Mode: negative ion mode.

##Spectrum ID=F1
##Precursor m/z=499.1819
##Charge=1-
- 83.0138|30
- 111.0091|39
- 137.0244|69 <C7H5O3->
- 139.0035|35
- 141.0193|42 <C6H5O4->
- 153.0194|45 <C7H5O4->
- 165.0192|82 <C8H5O4->
- 166.9988|26
- 171.1022|33
- 181.0142|84 <C8H5O5->
- 182.0221|1000 <C8H6O5-•>
- 183.0297|920 <C8H7O5->
- 195.0296|25
- 499.1822|900 <C23H31O12- (precursor)>
ID: Best ion formula, uncertain: C23H31O12-. Confidence 0.83. Energy setting: 27.5.

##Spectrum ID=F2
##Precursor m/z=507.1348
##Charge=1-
- 109.0297|39
- 133.0295|57 <C8H5O2->
- 137.0246|51 <C7H5O3->
- 153.0192|246 <C7H5O4->
- 165.0192|66 <C8H5O4->
- 167.0349|119 <C8H7O4->
- 181.0141|709 <C8H5O5->
- 182.0220|459 <C8H6O5-•>
- 183.0297|1000 <C8H7O5->
- 327.0716|51 <C14H15O9->
- 344.0737|78
- 345.0824|601 <C14H17O10->
- 423.0934|49 <C19H19O11- (loss of CH8O4)>
- 507.1351|954 <C20H27O15- (precursor)>
ID: Composition C20H27O15-; not identified further. Likely class: Organooxygen compounds. Confidence 1.00. Energy setting: 27.5.

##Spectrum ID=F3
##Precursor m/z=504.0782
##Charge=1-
- 61.9883|148
- 109.0295|77 <C6H5O2->
- 125.0244|592 <C6H5O3->
- 135.0453|63 <C8H7O2->
- 137.0244|87 <C7H5O3->
- 151.0402|45 <C8H7O3->
- 161.0244|91 <C9H5O3->
- 169.0141|1000 <C7H5O5->
- 179.0350|63 <C9H7O4->
- 203.0712|45 <C12H11O3->
- 245.0816|75 <C14H13O4->
- 271.0606|51 <C15H11O5->
- 289.0716|387 <C15H13O6->
- 441.0822|437
ID: Composition C22H18NO13-; not identified further. Confidence 0.93. Energy setting: 27.5.

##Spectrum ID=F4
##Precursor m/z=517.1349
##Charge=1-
- 132.0218|25
- 133.0295|309 <C8H5O2->
- 134.0374|337 <C8H6O2-•>
- 135.0452|496 <C8H7O2->
- 149.0605|25
- 160.0165|49
- 161.0243|1000 <C9H5O3->
- 175.0399|56 <C10H7O3->
- 178.0270|33
- 179.0348|601 <C9H7O4->
- 193.0503|296 <C10H9O4->
- 217.0501|35
- 323.0768|240 <C15H15O8->
- 517.1344|103 <C25H25O12- (precursor)>
ID: Composition C25H25O12-; not identified further. Confidence 1.00. Energy setting: 27.5.

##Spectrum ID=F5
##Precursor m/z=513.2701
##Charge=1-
- 59.0138|630 <C2H3O2->
- 71.0138|45 <C3H3O2->
- 89.0243|25
- 101.0244|37
- 113.0243|72 <C5H5O3->
- 119.0350|25
- 165.1283|136 <C11H17O->
- 182.0219|49
- 183.0293|46 <C8H7O5->
- 247.2064|71 <C17H27O->
- 273.1856|42 <C18H25O2->
- 291.1964|1000 <C18H27O3->
- 292.1989|42
- 333.2072|49 <C20H29O4->
ID: Composition C26H41O10-; not identified further. Confidence 0.99. Energy setting: 27.5.

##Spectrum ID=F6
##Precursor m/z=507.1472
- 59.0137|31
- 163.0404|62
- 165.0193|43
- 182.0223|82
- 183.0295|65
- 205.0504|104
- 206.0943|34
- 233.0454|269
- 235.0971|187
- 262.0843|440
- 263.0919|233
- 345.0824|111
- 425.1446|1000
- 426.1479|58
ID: No annotation. Energy setting: 27.5.

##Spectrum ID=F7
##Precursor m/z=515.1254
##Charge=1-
- 59.0138|333 <C2H3O2->
- 71.0138|329 <C3H3O2->
- 73.0294|131 <C3H5O2->
- 89.0244|357 <C3H5O3->
- 93.0346|305 <C6H5O->
- 101.0244|157 <C4H5O3->
- 111.0452|121 <C6H7O2->
- 112.9881|76 <C4HO4->
- 113.0245|122 <C5H5O3->
- 119.0350|133 <C4H7O4->
- 137.0244|103 <C7H5O3->
- 173.0454|564 <C7H9O5->
- 179.0561|191 <C6H11O6->
- 341.1087|1000 <C12H21O11->
ID: Composition C18H27O17-; not identified further. Confidence 0.97. Energy setting: 27.5.

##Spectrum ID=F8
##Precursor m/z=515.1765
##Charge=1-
- 59.0138|43 <C2H3O2->
- 83.0138|58 <C4H3O2->
- 99.0087|54 <C4H3O3->
- 111.0087|50 <C5H3O3->
- 125.0972|63 <C8H13O->
- 137.0243|59 <C7H5O3->
- 141.0194|88 <C6H5O4->
- 153.0191|73 <C7H5O4->
- 165.0189|55 <C8H5O4->
- 181.0139|59 <C8H5O5->
- 182.0220|781 <C8H6O5-•>
- 183.0296|656 <C8H7O5->
- 187.0974|55 <C9H15O4->
- 515.1761|1000 <C23H31O13- (precursor)>
ID: Formula C23H32O13 ([M-H]-), rings plus double bonds: 8. No structure assigned. Energy setting: 27.5.

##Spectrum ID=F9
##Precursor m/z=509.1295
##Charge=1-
- 141.0194|151 <C6H5O4->
- 153.0192|179 <C7H5O4->
- 167.0348|182 <C8H7O4->
- 181.0142|203 <C8H5O5->
- 182.0221|334 <C8H6O5-•>
- 183.0297|293 <C8H7O5->
- 195.0297|141 <C9H7O5->
- 259.0611|444 <C14H11O5->
- 287.0561|185 <C15H11O6->
- 302.0796|590 <C16H14O6-•>
- 345.0836|158 <C14H17O10->
- 346.0685|149
- 371.0980|101 <C16H19O10->
- 509.1299|1000 <C23H25O13- (precursor)>
ID: Ion C23H25O13-, likely [M-H]- of C23H26O13; structure open. Confidence 0.94. Energy setting: 27.5.

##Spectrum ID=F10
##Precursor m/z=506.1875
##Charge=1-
- 59.0138|286 <C2H3O2->
- 71.0138|261 <C3H3O2->
- 72.0091|135 <C2H2NO2->
- 85.0295|35
- 89.0244|365 <C3H5O3->
- 101.0244|130 <C4H5O3->
- 113.0243|123 <C5H5O3->
- 119.0350|114 <C4H7O4->
- 143.0346|31
- 147.0452|398 <C9H7O2->
- 161.0455|50 <C6H9O5->
- 164.0716|896 <C9H10NO2->
- 179.0561|201 <C6H11O6->
- 341.1085|1000 <C12H21O11->
ID: The ion is best explained as C21H32NO13-. Energy setting: 27.5.

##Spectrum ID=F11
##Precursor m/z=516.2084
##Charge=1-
- 61.9883|251
- 125.0244|227 <C6H5O3->
- 165.0189|93 <C8H5O4->
- 179.0347|92 <C9H7O4->
- 182.0219|257 <C8H6O5-•>
- 183.0296|209 <C8H7O5->
- 191.0349|176 <C10H7O4->
- 207.0300|133 <C10H7O5->
- 209.0451|87 <C10H9O5->
- 237.1131|158 <C13H17O4->
- 264.0999|591 <C14H16O5-•>
- 265.1077|259 <C14H17O5->
- 345.0824|386 <C14H17O10->
- 427.1605|1000 <C20H27O10- (loss of C3H7NO2)>
ID: Precursor ion composition C23H34NO12-; no structure assigned. Energy setting: 27.5.

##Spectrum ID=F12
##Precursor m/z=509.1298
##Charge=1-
- 59.0138|39
- 121.0295|466 <C7H5O2->
- 137.0245|66 <C7H5O3->
- 153.0192|251 <C7H5O4->
- 165.0195|72 <C8H5O4->
- 181.0142|384 <C8H5O5->
- 181.0498|80
- 182.0219|889 <C8H6O5-•>
- 183.0296|1000 <C8H7O5->
- 327.0718|524 <C14H15O9->
- 345.0823|934 <C14H17O10->
- 346.0861|48
- 387.0926|266 <C16H19O11->
- 509.1321|41 <C23H25O13- (precursor)>
ID: Ion C23H25O13-, likely [M-H]- of C23H26O13; structure open. Confidence 0.99. Energy setting: 27.5.

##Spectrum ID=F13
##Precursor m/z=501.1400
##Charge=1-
- 117.0346|110 <C8H5O->
- 119.0502|862 <C8H7O->
- 132.0218|71
- 133.0295|46 <C8H5O2->
- 134.0375|157 <C8H6O2-•>
- 145.0295|349 <C9H5O2->
- 160.0165|386
- 163.0400|1000 <C9H7O3->
- 175.0399|489 <C10H7O3->
- 193.0504|171 <C10H9O4->
- 217.0506|47 <C12H9O4->
- 307.0822|80 <C15H15O7->
- 337.0927|512 <C16H17O8->
- 501.1421|34 <C25H25O11- (precursor)>
ID: Composition C25H25O11-; not identified further. Confidence 1.00. Energy setting: 27.5.

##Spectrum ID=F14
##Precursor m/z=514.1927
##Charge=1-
- 61.9883|68
- 165.0192|74 <C8H5O4->
- 181.0144|61 <C8H5O5->
- 182.0220|336 <C9H3F3N->
- 183.0296|323 <C8H7O5->
- 191.0349|64 <C10H7O4->
- 205.0503|152 <C11H9O4->
- 233.0452|276 <C12H9O5->
- 235.0974|165 <C13H15O4->
- 262.0844|520 <C15H11F3N->
- 263.0917|213 <C12H14F3O3->
- 345.0824|403
- 425.1450|1000 <C18H24F3O8- (loss of C3H7NO2)>
- 426.1495|64
ID: Precursor ion composition C21H31F3NO10-; no structure assigned. Energy setting: 27.5.

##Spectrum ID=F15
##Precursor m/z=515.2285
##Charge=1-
- 59.0138|41 <C2H3O2->
- 61.9883|47
- 71.0138|28
- 117.0346|302 <C8H5O->
- 119.0503|202 <C8H7O->
- 133.0660|31
- 145.0295|1000 <C9H5O2->
- 159.0451|51 <C10H7O2->
- 161.0606|71 <C10H9O2->
- 163.0401|223 <C9H7O3->
- 187.0400|672 <C11H7O3->
- 205.0505|121 <C11H9O4->
- 325.0923|94 <C15H17O8->
- 515.2281|135 <C28H35O9- (precursor)>
ID: Ion C28H35O9-, likely [M-H]- of C28H36O9; structure open. Confidence 0.94. Energy setting: 27.5.

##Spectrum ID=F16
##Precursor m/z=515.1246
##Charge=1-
- 59.0138|367 <C2H3O2->
- 71.0138|323 <C3H3O2->
- 73.0294|158 <C3H5O2->
- 89.0244|306 <C3H5O3->
- 93.0346|423 <C6H5O->
- 101.0244|154 <C4H5O3->
- 111.0452|191 <C6H7O2->
- 113.0245|106 <C5H5O3->
- 119.0350|128 <C4H7O4->
- 137.0245|131 <C7H5O3->
- 155.0348|99 <C7H7O4->
- 173.0454|740 <C7H9O5->
- 179.0558|188 <C6H11O6->
- 341.1087|1000 <C12H21O11->
ID: Ion C18H27O17-, likely [M-H]- of C18H28O17; structure open. Confidence 0.92. Energy setting: 27.5.

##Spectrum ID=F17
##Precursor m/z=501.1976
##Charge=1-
- 59.0138|258 <C2H3O2->
- 93.0346|69 <C6H5O->
- 97.0295|65 <C5H5O2->
- 122.0374|68
- 137.0606|65 <C8H9O2->
- 139.0766|68 <C8H11O2->
- 153.0192|192 <C7H5O4->
- 181.0142|293 <C8H5O5->
- 182.0220|179 <C8H6O5-•>
- 183.0297|245 <C8H7O5->
- 187.1131|77 <C13H15O->
- 205.1232|147 <C13H17O2->
- 279.1235|1000 <C15H19O5->
- 327.0719|521 <C14H15O9->
ID: Composition C23H33O12-; not identified further. Confidence 0.99. Energy setting: 27.5.

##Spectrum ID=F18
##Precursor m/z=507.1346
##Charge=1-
- 71.0138|25
- 83.0138|32
- 99.0090|25
- 111.0089|44 <C5H3O3->
- 121.0297|23
- 137.0244|81 <C7H5O3->
- 139.0036|27
- 141.0194|55 <C6H5O4->
- 153.0192|59 <C7H5O4->
- 165.0193|81 <C8H5O4->
- 181.0143|67 <C8H5O5->
- 182.0221|736 <C8H6O5-•>
- 183.0298|943 <C8H7O5->
- 507.1349|1000 <C20H27O15- (precursor)>
ID: Ion C20H27O15-, likely [M-H]- of C20H28O15; structure open. Likely class: Organooxygen compounds. Confidence 1.00. Energy setting: 27.5.

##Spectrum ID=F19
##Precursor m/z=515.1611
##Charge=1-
- 59.0138|343 <C2H3O2->
- 71.0138|283 <C3H3O2->
- 73.0294|145 <C3H5O2->
- 89.0244|320 <C3H5O3->
- 93.0345|388 <C6H5O->
- 101.0244|134 <C4H5O3->
- 111.0451|145 <C6H7O2->
- 113.0244|99 <C5H5O3->
- 119.0349|118 <C4H7O4->
- 137.0243|123 <C7H5O3->
- 155.0352|80 <C7H7O4->
- 173.0453|753 <C7H9O5->
- 179.0560|169 <C6H11O6->
- 341.1085|1000 <C12H21O11->
ID: Composition C19H31O16-; not identified further. Confidence 0.96. Energy setting: 27.5.

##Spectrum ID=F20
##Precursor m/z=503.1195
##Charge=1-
- 210.0685|40
- 211.0762|136 <C14H11O2->
- 213.0556|44 <C13H9O3->
- 225.0548|25
- 254.0583|31
- 255.0661|1000 <C15H11O4->
- 256.0697|50
- 459.1294|585 <C23H23O10- (loss of CO2)>
- 460.1329|45
ID: Ion C24H23O12-, likely [M-H]- of C24H24O12; structure open. Confidence 0.96. Energy setting: 27.5.
Ranked candidates for C24H24O12 [M-H]-: O=C(O)CC(=O)OCC1OC(Oc2cc(O)c3c(c2)OC(c2ccccc2)CC3=O)C(O)C(O)C1O (in silico), p=0.13; something else, p=0.87

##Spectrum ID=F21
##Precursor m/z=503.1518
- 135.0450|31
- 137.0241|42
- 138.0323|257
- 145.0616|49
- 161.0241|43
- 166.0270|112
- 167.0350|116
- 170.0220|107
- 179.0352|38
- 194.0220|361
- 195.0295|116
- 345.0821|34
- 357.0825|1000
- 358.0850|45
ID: No confident match or formula. Energy setting: 27.5.

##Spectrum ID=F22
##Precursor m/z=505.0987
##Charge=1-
- 107.0138|31
- 135.0452|64
- 151.0036|103
- 178.9987|55
- 179.0348|58
- 227.0350|33 <C13H7O4->
- 243.0295|120 <C13H7O5->
- 255.0297|291
- 271.0245|633
- 272.0290|35
- 300.0272|1000 <C15H8O7-•>
- 301.0346|427
- 463.0880|37
- 505.0980|769 <C23H21O13- (precursor)>
ID: Level 2: Quercetin-3-O-glucosyl-6''-acetate | C23H22O13 | [M-H]- | c1(O)cc(O)c2c(=O)c(OC3OC(COC(C)=O)C(O)C(O)C3O)c(-c3ccc(O)c(O)c3)oc2c1 Stereochemistry is not determined. Energy setting: 27.5.

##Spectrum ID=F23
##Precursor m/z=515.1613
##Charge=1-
- 59.0138|223 <C2H3O2->
- 71.0138|188 <C3H3O2->
- 73.0294|195 <C3H5O2->
- 89.0244|261 <C3H5O3->
- 93.0346|525 <C6H5O->
- 101.0244|98 <C4H5O3->
- 111.0452|205 <C6H7O2->
- 113.0245|77 <C5H5O3->
- 119.0351|93 <C4H7O4->
- 137.0244|164 <C7H5O3->
- 155.0350|109 <C7H7O4->
- 173.0454|1000 <C7H9O5->
- 179.0561|125 <C6H11O6->
- 341.1087|809 <C12H21O11->
ID: Composition C19H31O16-; not identified further. Confidence 0.96. Energy setting: 27.5.

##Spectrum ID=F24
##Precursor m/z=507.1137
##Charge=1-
- 83.0138|75 <C4H3O2->
- 135.0452|939 <C8H7O2->
- 137.0244|81 <C7H5O3->
- 153.0192|432 <C7H5O4->
- 165.0192|68 <C8H5O4->
- 167.0349|131 <C8H7O4->
- 179.0348|553 <C9H7O4->
- 181.0141|622 <C8H5O5->
- 182.0219|678 <C8H6O5-•>
- 183.0297|740 <C8H7O5->
- 313.0717|81 <C17H13O6->
- 327.0717|1000 <C14H15O9->
- 345.0819|375 <C14H17O10->
- 507.1130|667 <C23H23O13- (precursor)>
ID: Ion C23H23O13-, likely [M-H]- of C23H24O13; structure open. Confidence 0.97. Energy setting: 27.5.

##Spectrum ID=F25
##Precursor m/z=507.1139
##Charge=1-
- 121.0296|765 <C7H5O2->
- 123.0088|195
- 151.0035|319
- 165.0192|1000 <C8H5O4->
- 182.0225|90
- 183.0298|129 <C8H7O5->
- 196.0371|130 <C9H8O5-•>
- 203.0350|327 <C11H7O4->
- 224.0325|101 <C10H8O6-•>
- 234.0169|127 <C11H6O6-•>
- 260.0324|150 <C13H8O6-•>
- 261.0403|127 <C13H9O6->
- 387.0927|179 <C16H19O11->
- 423.0931|451 <C19H19O11- (loss of C4H4O2)>
ID: Best ion formula, uncertain: C23H23O13-. Confidence 0.59. Energy setting: 27.5.

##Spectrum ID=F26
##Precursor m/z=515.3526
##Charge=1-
- 163.1129|265 <C11H15O->
- 177.1284|41 <C12H17O->
- 208.1102|33
- 282.1616|45
- 283.1699|59 <C19H23O2->
- 339.2326|1000 <C23H31O2->
- 340.2363|61
- 351.2328|76 <C24H31O2->
- 515.3531|907 <C35H47O3- (precursor)>
ID: Ion C35H47O3-, likely [M-H]- of C35H48O3; structure open. Likely class: Benzene and substituted derivatives. Confidence 1.00. Energy setting: 27.5.

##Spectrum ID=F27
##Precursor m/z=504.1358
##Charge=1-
- 59.0139|37
- 102.0561|85 <C4H8NO2->
- 121.0296|171 <C7H5O2->
- 128.0355|39
- 138.0322|229 <C7H6O3-•>
- 146.0460|136 <C5H8NO4->
- 166.0272|91
- 167.0349|132 <C8H7O4->
- 170.0222|70
- 194.0220|322 <C9H6O5-•>
- 195.0298|118 <C9H7O5->
- 255.1032|37
- 357.0825|1000 <C15H17O10->
- 358.0860|64
ID: Formula only (level 4): C20H27NO14, [M-H]-. Energy setting: 27.5.

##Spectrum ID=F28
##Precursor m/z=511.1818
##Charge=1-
- 61.9883|198
- 88.9881|58 <C2HO4->
- 137.0244|62 <C7H5O3->
- 153.0193|395 <C7H5O4->
- 165.0192|62 <C8H5O4->
- 181.0142|608 <C8H5O5->
- 182.0220|498 <C8H6O5-•>
- 183.0297|464 <C8H7O5->
- 207.0297|50 <C10H7O5->
- 327.0719|1000 <C14H15O9->
- 328.0741|40
- 345.0825|278 <C14H17O10->
- 448.0963|66
- 511.1814|255 <C24H31O12- (precursor)>
ID: Composition C24H31O12-; not identified further. Confidence 1.00. Energy setting: 27.5.

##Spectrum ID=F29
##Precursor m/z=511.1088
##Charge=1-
- 109.0294|490 <C6H5O2->
- 138.0322|221 <C7H6O3-•>
- 166.0269|106 <C8H6O4-•>
- 167.0349|769 <C8H7O4->
- 182.0220|107 <C8H6O5-•>
- 194.0220|363 <C9H6O5-•>
- 195.0297|636 <C9H7O5->
- 304.0586|375 <C15H12O7-•>
- 305.0655|159
- 345.0824|189 <C14H17O10->
- 357.0823|1000 <C15H17O10->
- 401.0728|165 <C16H17O12->
- 467.1191|495 <C21H23O12- (loss of CO2)>
- 511.1092|151 <C22H23O14- (precursor)>
ID: Best ion formula, uncertain: C22H23O14-. Confidence 0.83. Energy setting: 27.5.

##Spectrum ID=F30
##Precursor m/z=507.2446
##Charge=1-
- 59.0138|107 <C2H3O2->
- 71.0138|38
- 89.0243|23
- 101.0244|35
- 161.0246|22
- 182.0221|84
- 183.0298|80 <C8H7O5->
- 183.1391|61 <C11H19O2->
- 193.1232|23
- 211.1339|1000 <C12H19O3->
- 212.1371|31
- 253.0927|130 <C9H17O8->
- 345.0824|103
- 447.2237|86 <C21H35O10- (loss of C2H4O2)>
ID: Composition C23H39O12-; not identified further. Confidence 0.99. Energy setting: 27.5.

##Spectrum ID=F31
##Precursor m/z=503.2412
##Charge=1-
- 78.9590|456 <O3P->
- 96.9696|36
- 152.9958|547 <C3H6O5P->
- 171.0063|193 <C3H8O6P->
- 227.0318|25
- 231.2117|343 <C17H27->
- 245.0430|1000 <C6H14O8P->
- 275.2014|472 <C18H27O2->
- 276.2046|22
- 503.2411|342 <C24H40O9P- (precursor)>
ID: Lipid: LPG 18:4 (C24H41O9P, [M-H]-). The chain is known only by its carbons and double bonds. Energy setting: 27.5.

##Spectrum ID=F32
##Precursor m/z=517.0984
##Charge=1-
- 225.0555|184 <C14H9O3->
- 240.0428|62
- 241.0503|38
- 269.0452|1000 <C15H9O5->
- 270.0490|41
- 473.1084|598 <C23H21O11- (loss of CO2)>
- 474.1121|41
ID: Ion C24H21O13-, likely [M-H]- of C24H22O13; structure open. Confidence 0.98. Energy setting: 27.5.

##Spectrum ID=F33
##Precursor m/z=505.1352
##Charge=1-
- 81.0345|48 <C5H5O->
- 83.0138|25
- 123.0452|286 <C7H7O2->
- 125.0243|38
- 160.0166|26
- 167.0349|1000 <C8H7O4->
- 168.0382|23
- 175.0400|24
- 311.0774|27
- 337.0926|26
- 505.1385|22 <C24H25O12- (precursor)>
ID: Best ion formula, uncertain: C24H25O12-. Confidence 0.51. Energy setting: 27.5.

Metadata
Study organism: Pleuropterus multiflorus
Acquired on: Q Exactive
Dataset: Reference metabolome of Pleuropterus multiflorus, several tissues, redundant spectra removed
